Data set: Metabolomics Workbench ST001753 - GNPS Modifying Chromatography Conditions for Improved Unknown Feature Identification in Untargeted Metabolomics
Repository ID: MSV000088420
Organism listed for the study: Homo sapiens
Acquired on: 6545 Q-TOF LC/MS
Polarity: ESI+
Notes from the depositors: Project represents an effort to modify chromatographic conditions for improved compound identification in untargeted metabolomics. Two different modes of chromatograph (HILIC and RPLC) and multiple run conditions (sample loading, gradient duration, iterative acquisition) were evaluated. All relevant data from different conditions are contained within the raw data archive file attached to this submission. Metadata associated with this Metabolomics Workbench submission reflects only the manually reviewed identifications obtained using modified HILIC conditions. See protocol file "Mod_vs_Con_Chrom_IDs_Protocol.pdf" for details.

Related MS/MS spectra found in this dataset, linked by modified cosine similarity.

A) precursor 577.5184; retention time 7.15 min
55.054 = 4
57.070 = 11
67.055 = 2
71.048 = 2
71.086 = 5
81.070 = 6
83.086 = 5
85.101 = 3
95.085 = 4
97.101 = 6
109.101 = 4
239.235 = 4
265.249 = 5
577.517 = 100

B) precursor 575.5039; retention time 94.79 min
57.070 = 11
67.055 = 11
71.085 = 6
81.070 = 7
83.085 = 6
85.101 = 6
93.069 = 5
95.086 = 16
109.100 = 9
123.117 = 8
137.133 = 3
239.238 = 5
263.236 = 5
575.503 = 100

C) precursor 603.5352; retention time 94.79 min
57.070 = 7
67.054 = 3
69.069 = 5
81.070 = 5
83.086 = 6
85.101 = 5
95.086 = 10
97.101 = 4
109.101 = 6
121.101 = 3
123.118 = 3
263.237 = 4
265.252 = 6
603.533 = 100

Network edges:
B to A: +2.014, +H2
B to C: +28.031, +C2H4

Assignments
B: C37H67O4+; most likely C37H68O5 as [M+H-H2O]+. No structure assigned.
A: Ion formula C37H69O4+; adduct and structure open. Class: Glycerolipids.
C: C39H71O4+; most likely C39H72O5 as [M+H-H2O]+. No structure assigned.
